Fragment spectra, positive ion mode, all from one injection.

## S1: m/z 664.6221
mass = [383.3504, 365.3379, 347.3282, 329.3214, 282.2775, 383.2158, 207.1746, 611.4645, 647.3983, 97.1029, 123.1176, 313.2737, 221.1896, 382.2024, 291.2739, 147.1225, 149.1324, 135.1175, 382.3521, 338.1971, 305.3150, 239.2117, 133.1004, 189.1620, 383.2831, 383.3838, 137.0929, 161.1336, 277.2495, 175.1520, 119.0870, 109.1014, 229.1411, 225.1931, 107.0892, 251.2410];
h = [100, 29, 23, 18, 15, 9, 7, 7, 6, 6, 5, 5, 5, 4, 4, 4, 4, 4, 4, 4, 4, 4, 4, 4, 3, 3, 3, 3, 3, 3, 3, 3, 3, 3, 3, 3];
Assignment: Ion formula C42H82NO4+; adduct and structure open. This ion alone may not settle the call. RT = 535 s.
Fragment ions: m/z 383.3504 C24H47O3+; m/z 329.3214 C24H41+; m/z 313.2737 C19H37O3+; m/z 282.2775 C18H36NO+; m/z 221.1896 C15H25O+; m/z 207.1746 C14H23O+; m/z 149.1324 C11H17+; m/z 123.1176 C9H15+

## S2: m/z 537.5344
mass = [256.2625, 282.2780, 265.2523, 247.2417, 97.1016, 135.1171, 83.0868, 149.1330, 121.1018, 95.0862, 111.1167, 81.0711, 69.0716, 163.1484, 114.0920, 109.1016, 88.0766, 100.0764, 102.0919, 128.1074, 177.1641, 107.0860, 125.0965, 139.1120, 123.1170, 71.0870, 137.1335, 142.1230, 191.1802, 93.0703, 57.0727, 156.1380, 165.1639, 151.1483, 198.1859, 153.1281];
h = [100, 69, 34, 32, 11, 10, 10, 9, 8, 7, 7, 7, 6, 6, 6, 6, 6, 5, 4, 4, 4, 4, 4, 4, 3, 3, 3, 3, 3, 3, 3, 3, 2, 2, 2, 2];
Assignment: Ion formula C34H69N2O2+; adduct and structure open. Class: Fatty Acyls. RT = 526 s.
Fragment ions: m/z 282.2780 C18H36NO+; m/z 265.2523 C18H33O+; m/z 256.2625 C16H34NO+; m/z 247.2417 C18H31+; m/z 177.1641 C13H21+; m/z 163.1484 C12H19+; m/z 149.1330 C11H17+; m/z 135.1171 C10H15+; m/z 128.1074 C7H14NO+; m/z 121.1018 C9H13+; m/z 114.0920 C6H12NO+; m/z 111.1167 C8H15+; m/z 109.1016 C8H13+; m/z 102.0919 C5H12NO+; m/z 100.0764 C5H10NO+; m/z 97.1016 C7H13+; m/z 95.0862 C7H11+; m/z 88.0766 C4H10NO+

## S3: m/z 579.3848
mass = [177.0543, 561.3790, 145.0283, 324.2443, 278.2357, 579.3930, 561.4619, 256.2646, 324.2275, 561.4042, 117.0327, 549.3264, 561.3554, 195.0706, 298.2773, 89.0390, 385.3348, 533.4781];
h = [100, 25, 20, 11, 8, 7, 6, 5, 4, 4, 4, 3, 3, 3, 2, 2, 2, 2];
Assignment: Likely formula C33H54O8 ([M+H]+, ion C33H55O8+). RT = 524 s.
Fragment ions: m/z 579.3930 C33H55O8+ (precursor); m/z 561.3790 C33H53O7+ loss of H2O; m/z 324.2443 C23H32O+•; m/z 177.0543 C10H9O3+; m/z 145.0283 C9H5O2+
Candidates for C33H54O8 [M+H]+, with the chance of each: COc1cc(C=CC(=O)OCCCCCCCCCCCCCCCCCCCC(=O)OCC(O)CO)ccc1O (in silico), p=0.20; not listed, p=0.80

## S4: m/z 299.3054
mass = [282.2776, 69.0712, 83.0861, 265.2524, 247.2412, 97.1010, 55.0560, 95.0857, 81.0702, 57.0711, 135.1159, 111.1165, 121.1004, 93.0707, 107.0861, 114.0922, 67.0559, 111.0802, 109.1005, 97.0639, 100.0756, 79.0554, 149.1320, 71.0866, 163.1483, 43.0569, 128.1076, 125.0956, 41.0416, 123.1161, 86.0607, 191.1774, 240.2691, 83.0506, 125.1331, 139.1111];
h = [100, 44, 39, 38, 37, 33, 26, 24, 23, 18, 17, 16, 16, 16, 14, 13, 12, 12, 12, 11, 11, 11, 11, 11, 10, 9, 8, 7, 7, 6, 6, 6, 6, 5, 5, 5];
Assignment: Likely formula C18H38N2O ([M+H]+, ion C18H39N2O+). RT = 531 s.
Fragment ions: m/z 282.2776 C18H36NO+ loss of NH3; m/z 240.2691 C16H34N+ loss of C2H5NO; m/z 163.1483 C12H19+; m/z 149.1320 C11H17+; m/z 139.1111 C9H15O+; m/z 135.1159 C10H15+; m/z 128.1076 C7H14NO+; m/z 125.1331 C9H17+; m/z 125.0956 C8H13O+; m/z 123.1161 C9H15+; m/z 121.1004 C9H13+; m/z 114.0922 C6H12NO+; m/z 111.1165 C8H15+; m/z 111.0802 C7H11O+; m/z 109.1005 C8H13+; m/z 107.0861 C8H11+; m/z 100.0756 C5H10NO+; m/z 97.1010 C7H13+; m/z 97.0639 C6H9O+; m/z 95.0857 C7H11+; m/z 93.0707 C7H9+; m/z 86.0607 C4H8NO+; m/z 83.0861 C6H11+; m/z 81.0702 C6H9+; m/z 79.0554 C6H7+; m/z 71.0866 C5H11+

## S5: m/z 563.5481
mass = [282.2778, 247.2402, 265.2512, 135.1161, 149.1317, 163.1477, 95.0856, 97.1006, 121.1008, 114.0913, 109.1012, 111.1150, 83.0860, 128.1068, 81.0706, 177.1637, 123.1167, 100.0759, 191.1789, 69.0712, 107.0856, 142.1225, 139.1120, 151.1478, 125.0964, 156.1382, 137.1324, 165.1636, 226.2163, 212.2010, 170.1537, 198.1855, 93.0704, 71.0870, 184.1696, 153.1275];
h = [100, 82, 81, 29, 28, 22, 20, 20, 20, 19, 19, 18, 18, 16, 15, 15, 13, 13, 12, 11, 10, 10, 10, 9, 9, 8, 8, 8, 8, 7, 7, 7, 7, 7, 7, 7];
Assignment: Ion formula C36H71N2O2+; adduct and structure open. RT = 529 s.
Fragment ions: m/z 282.2778 C18H36NO+; m/z 265.2512 C18H33O+; m/z 226.2163 C14H28NO+; m/z 212.2010 C13H26NO+; m/z 198.1855 C12H24NO+; m/z 191.1789 C14H23+; m/z 184.1696 C11H22NO+; m/z 177.1637 C13H21+; m/z 170.1537 C10H20NO+; m/z 165.1636 C12H21+; m/z 163.1477 C12H19+; m/z 156.1382 C9H18NO+; m/z 153.1275 C10H17O+; m/z 151.1478 C11H19+; m/z 149.1317 C11H17+; m/z 142.1225 C8H16NO+; m/z 139.1120 C9H15O+; m/z 137.1324 C10H17+; m/z 135.1161 C10H15+; m/z 128.1068 C7H14NO+; m/z 125.0964 C8H13O+; m/z 123.1167 C9H15+; m/z 121.1008 C9H13+; m/z 114.0913 C6H12NO+; m/z 109.1012 C8H13+; m/z 107.0856 C8H11+; m/z 100.0759 C5H10NO+; m/z 97.1006 C7H13+; m/z 95.0856 C7H11+; m/z 93.0704 C7H9+; m/z 83.0860 C6H11+; m/z 81.0706 C6H9+

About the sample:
Source given for the study: unidentified soil organisms
Mass spectrometer: TripleTOF 5600
Material: soil
Method: positive mode, TripleTOF 5600
Dataset: Nitrogen deposition soil samples
MassIVE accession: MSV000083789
